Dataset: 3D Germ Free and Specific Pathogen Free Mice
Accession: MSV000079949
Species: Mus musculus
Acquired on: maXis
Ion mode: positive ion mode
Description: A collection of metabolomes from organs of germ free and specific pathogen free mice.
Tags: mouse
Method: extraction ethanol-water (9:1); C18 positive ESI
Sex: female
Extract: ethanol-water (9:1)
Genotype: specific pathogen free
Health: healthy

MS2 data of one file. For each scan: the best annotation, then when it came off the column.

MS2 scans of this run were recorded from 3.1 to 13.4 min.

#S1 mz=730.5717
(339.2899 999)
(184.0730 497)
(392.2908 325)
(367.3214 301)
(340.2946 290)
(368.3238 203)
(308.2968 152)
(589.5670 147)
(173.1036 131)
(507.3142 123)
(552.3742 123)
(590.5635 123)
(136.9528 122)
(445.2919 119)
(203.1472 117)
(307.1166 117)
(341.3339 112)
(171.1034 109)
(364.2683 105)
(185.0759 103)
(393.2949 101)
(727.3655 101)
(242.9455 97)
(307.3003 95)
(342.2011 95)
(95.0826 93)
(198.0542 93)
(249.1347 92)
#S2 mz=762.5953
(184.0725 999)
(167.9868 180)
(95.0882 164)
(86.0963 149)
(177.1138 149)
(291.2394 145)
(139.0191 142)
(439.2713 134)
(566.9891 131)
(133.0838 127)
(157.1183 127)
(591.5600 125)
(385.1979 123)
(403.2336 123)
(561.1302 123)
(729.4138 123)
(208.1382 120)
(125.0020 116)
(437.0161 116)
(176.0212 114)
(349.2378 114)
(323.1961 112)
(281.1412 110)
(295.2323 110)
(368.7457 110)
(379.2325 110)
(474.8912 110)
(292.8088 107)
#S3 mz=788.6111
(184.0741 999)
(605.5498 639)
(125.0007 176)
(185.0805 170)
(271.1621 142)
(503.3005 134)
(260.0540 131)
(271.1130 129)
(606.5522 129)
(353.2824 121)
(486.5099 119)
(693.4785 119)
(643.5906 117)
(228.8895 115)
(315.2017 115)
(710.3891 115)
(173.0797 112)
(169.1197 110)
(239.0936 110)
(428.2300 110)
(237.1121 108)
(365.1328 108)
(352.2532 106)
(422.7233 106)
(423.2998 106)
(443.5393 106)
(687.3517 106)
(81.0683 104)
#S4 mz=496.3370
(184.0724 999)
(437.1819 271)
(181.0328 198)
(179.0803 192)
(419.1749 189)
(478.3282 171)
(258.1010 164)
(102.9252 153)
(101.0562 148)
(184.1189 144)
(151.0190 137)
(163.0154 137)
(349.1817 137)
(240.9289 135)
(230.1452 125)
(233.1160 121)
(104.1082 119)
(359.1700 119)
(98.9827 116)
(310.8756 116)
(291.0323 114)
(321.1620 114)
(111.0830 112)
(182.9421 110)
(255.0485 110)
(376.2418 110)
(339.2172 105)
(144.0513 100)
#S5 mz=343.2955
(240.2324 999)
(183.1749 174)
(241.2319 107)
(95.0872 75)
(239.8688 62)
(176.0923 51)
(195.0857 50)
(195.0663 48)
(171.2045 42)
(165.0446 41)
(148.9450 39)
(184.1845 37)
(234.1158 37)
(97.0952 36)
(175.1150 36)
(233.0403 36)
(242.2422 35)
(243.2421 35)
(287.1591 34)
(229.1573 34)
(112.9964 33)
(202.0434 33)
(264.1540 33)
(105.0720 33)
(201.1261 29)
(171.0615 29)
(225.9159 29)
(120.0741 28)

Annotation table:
S1 (730.5717): Ion formula C41H81NO7P+; adduct and structure open. Class: Glycerophospholipids. (p = 0.98). RT 9.1 min.
Peak formulas, by exact mass: 171.1034: C12H13N+•; 184.0730: C5H15NO4P+; 198.0542: C12H8NO2+; 307.3003: C21H39O+; 339.2899: C21H39O3+; 367.3214: C23H43O3+; 392.2908: C20H43NO4P+; 589.5670: C36H78O3P+; 590.5635: C35H77NO3P+
S2 (762.5953): Fragments are those of a phosphatidylcholine. Mass fits PC 34:0, C42H84NO8P, as [M+H]+. RT 7.3 min.
Peak formulas, by exact mass: 86.0963: C5H12N+; 184.0725: C5H15NO4P+; 349.2378: C21H33O4+; 385.1979: C16H34O8P+
S3 (788.6111): Fragments are those of a phosphatidylcholine. Mass fits PC 36:1, C44H86NO8P, as [M+H]+. RT 7.3 min.
Peak formulas, by exact mass: 125.0007: C2H6O4P+; 184.0741: C5H15NO4P+; 185.0805: C9H13O4+; 237.1121: C13H17O4+; 239.0936: C15H13NO2+•; 423.2998: C25H44O3P+; 503.3005: C25H46NO7P+•; 605.5498: C39H73O4+
S4 (496.3370): Fragments are those of a lysophosphatidylcholine. Mass fits LPC 16:0, C24H50NO7P, as [M+H]+. RT 6.8 min.
Peak formulas, by exact mass: 163.0154: C5H8O4P+; 184.0724: C5H15NO4P+; 233.1160: C14H17O3+; 258.1010: C12H19O4P+•; 478.3282: C24H49NO6P+ (loss of H2O)
S5 (343.2955): Ion formula C19H39N2O3+; adduct and structure open. Class: Carboxylic acids and derivatives. RT 5.5 min.
Peak formulas, by exact mass: 183.1749: C12H23O+; 240.2324: C15H30NO+
